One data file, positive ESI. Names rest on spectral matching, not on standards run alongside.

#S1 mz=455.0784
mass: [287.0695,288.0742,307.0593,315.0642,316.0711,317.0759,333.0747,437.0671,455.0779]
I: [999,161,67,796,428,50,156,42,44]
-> No annotation. Eluted at 3.7 min.

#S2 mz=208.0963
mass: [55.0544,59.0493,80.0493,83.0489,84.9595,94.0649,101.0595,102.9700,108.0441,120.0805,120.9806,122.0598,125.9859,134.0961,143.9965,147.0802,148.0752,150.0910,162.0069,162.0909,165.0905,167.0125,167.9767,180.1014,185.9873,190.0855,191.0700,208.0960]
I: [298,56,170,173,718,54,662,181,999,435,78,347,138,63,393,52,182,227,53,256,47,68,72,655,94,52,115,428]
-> The ion is C11H14NO3+. (p = 0.99). Eluted at 3.7 min.
Possible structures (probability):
  5-[2-formyl-5-(hydroxymethyl)pyrrol-1-yl]pentanoic acid, O=Cc1ccc(CO)n1CCCCC(=O)O as [M+H-H2O]+ (in silico): 6%
  CC(C)C1C(=O)OCc2ccc(C=O)n21 as [M+H]+: 6%
  CC(CC(=O)O)Cn1c(C=O)ccc1CO as [M+H-H2O]+ (in silico): 3%
  something else: 85%

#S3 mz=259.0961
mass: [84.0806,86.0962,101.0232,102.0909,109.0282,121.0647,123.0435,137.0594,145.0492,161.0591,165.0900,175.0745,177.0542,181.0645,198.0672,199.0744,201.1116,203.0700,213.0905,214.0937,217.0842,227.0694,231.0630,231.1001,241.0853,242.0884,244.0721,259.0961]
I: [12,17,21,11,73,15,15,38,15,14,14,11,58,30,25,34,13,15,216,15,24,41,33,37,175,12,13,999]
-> C15H15O4+; most likely C15H14O4 as [M+H]+. No structure assigned. (p = 0.93). Eluted at 3.7 min.

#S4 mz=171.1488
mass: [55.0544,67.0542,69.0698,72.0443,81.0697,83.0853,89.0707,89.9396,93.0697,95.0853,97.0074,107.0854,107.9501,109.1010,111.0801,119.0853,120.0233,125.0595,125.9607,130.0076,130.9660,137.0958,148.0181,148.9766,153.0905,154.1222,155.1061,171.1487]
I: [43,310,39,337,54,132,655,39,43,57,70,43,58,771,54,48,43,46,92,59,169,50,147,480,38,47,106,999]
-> C9H19N2O+; most likely C9H18N2O as [M+H]+. No structure assigned. (p = 0.91). Eluted at 3.7 min.

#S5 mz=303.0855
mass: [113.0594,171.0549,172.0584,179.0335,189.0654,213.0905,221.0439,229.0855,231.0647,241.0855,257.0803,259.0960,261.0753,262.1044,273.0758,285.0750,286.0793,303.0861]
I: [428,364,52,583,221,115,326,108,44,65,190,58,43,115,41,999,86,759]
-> The ion is C16H15O6+. Class: Benzofurans. (p = 1.00). Eluted at 3.7 min.

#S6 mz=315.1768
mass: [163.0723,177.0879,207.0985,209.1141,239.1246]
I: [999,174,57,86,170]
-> The ion is C12H23N6O4+. Another ion of the same compound would help confirm this. (p = 0.96). Eluted at 3.8 min.

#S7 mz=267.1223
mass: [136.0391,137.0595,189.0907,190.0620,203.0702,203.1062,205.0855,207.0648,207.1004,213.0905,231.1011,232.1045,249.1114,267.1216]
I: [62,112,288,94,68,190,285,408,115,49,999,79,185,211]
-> The ion is C14H19O5+. (p = 1.00). Eluted at 3.8 min.

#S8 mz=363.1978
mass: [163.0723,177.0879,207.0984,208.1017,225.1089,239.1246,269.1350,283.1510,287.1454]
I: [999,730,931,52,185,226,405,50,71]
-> C13H27N6O6+; most likely C13H26N6O6 as [M+H]+. No structure assigned. Class: Organonitrogen compounds. (p = 0.94). Eluted at 3.8 min.
Possible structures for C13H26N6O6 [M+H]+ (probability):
  COCN(CO)c1nc(N(CO)COC)nc(N(COC)COC)n1: 46%
  COCN(COC)c1nc(N(CO)CO)nc(N(COC)COC)n1: 23%
  something else: 31%

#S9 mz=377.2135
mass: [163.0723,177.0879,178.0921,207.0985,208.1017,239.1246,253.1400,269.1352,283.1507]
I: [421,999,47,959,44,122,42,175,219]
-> C14H28N6O6, [M+H]+, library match (level 2). SMILES COCN(CO)c1nc(N(COC)COC)nc(N(COC)COC)n1. Eluted at 3.8 min.

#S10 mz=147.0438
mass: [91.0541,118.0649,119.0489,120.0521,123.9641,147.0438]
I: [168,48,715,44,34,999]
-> The ion is C9H7O2+. (p = 1.00). Eluted at 3.8 min.

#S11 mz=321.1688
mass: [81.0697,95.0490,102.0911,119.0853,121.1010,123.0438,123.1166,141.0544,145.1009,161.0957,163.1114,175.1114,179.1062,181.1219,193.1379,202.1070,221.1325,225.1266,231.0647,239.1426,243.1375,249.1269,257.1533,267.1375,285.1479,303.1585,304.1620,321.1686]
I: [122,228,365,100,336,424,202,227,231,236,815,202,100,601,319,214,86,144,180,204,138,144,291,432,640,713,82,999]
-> C18H25O5+; most likely C18H24O5 as [M+H]+. No structure assigned. (p = 0.95). Eluted at 3.9 min.
Possible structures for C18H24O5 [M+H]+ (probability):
  CC12CCC3C(CCC4(O)C(O)C(=O)C=CC34O)C1CCC2=O: 4%
  Tricycloalternarene L, CC(CCC(=O)O)C1=CCC2(C)OC3=C(CC12)C(=O)CCC3O: 3%
  Tricycloalternarene a, CC(CCC(=O)O)C1=CCC2(C)OC3=C(CC12)C(=O)C(O)CC3: 3%
  something else: 90%

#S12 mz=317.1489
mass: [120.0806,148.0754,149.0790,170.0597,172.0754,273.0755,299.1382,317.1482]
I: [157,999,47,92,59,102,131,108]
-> Best ion formula, uncertain: C17H21N2O4+. (p = 0.81). Eluted at 3.9 min.

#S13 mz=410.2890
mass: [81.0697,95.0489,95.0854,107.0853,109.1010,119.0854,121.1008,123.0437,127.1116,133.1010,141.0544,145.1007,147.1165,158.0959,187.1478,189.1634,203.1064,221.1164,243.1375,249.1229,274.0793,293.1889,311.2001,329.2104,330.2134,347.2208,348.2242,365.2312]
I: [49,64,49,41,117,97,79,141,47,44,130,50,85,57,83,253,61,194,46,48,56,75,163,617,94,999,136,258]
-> C23H40NO5+; most likely C23H36O5 as [M+NH4]+. No structure assigned. Class: Prenol lipids. (p = 0.96). Eluted at 3.9 min.

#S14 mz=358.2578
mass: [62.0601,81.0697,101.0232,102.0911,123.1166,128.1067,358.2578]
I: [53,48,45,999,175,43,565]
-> Best ion formula, uncertain: C19H36NO5+. (p = 0.61). Eluted at 3.9 min.
Possible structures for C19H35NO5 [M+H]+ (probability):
  CCCCOC(=O)CCC(=O)OC1CC(C)(C)N(CCO)C(C)(C)C1 (in silico): 12%
  something else: 88%

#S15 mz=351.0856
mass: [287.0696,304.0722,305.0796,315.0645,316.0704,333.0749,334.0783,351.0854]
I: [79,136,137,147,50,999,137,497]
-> C20H15O6+; most likely C20H14O6 as [M+H]+. No structure assigned. (p = 0.88). Eluted at 3.9 min.
Possible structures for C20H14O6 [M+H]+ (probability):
  4,7,8,9,10-pentahydroxy-8,9-dihydro-7H-perylen-3-one, O=C1C=Cc2c3ccc(O)c4c3c(c3ccc(O)c1c23)C(O)C(O)C4O: 23%
  Stemphyltoxin II, O=C1CCC2(O)c3c(ccc(O)c31)-c1ccc(O)c3c1C2C1OC1C3=O: 20%
  Alteichin, O=C1CC(O)C2c3c(ccc(O)c31)-c1ccc(O)c3c1C2(O)C=CC3=O: 16%
  something else: 41%

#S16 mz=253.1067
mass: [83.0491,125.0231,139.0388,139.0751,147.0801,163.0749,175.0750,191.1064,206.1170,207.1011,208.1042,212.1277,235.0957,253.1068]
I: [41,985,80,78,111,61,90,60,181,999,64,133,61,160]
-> C13H17O5+; most likely C13H16O5 as [M+H]+. No structure assigned. (p = 0.94). Eluted at 4.0 min.

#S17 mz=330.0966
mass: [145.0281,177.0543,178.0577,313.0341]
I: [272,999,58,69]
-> The ion is C17H16NO6+. Class: Cinnamic acids and derivatives. (p = 1.00). Eluted at 4.0 min.

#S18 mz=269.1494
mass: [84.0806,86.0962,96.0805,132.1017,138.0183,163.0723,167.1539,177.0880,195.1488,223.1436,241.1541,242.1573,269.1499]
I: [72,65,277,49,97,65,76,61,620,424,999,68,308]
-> The ion is C13H21N2O4+. (p = 0.97). Eluted at 4.0 min.

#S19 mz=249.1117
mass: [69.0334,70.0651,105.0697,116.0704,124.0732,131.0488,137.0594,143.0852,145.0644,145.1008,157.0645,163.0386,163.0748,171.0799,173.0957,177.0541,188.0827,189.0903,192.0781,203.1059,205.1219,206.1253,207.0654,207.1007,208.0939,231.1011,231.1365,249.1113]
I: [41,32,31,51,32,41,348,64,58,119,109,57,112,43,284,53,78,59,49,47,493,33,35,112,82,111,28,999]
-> The ion is C14H17O4+. (p = 0.99). Eluted at 4.0 min.

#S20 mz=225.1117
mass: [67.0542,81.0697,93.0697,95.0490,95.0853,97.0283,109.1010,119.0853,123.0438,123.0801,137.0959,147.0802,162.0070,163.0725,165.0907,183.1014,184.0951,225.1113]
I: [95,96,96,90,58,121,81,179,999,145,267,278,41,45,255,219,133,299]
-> The ion is C12H17O4+. (p = 1.00). Eluted at 4.0 min.

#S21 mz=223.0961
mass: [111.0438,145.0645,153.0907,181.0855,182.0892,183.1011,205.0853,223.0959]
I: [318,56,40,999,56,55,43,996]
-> The ion is C12H15O4+. (p = 1.00). Eluted at 4.0 min.

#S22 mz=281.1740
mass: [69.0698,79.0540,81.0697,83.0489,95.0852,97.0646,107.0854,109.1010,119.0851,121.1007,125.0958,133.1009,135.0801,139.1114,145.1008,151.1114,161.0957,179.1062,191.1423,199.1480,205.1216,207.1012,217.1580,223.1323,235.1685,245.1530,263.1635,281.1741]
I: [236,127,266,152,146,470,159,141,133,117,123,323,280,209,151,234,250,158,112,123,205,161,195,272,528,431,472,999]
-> C16H25O4+; most likely C16H24O4 as [M+H]+. No structure assigned. (p = 0.70). Eluted at 4.0 min.
Possible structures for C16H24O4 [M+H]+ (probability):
  CC1CCCC=CC2CC(O)CC2C(O)C=CC(=O)O1: 46%
  CC1(C)CC2OC2CC1(CC1CCC2OC2C1)C(=O)O: 8%
  CC(C=CC1(O)C(C)(C)CC(=O)CC1(C)C)=CC(=O)O: 4%
  something else: 42%

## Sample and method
Sample origin: Alternaria
Mass spectrometer: Q Exactive
Preparation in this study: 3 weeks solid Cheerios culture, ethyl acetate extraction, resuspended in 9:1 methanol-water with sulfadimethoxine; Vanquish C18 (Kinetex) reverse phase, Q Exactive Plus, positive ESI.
Extract: ethyl acetate
Time: 3 weeks
Method: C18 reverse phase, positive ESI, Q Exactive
Material: fungal culture extract
Project: Chemical and Genetic Fungal Diversity
Keywords: LCMS, ALTERNARIA
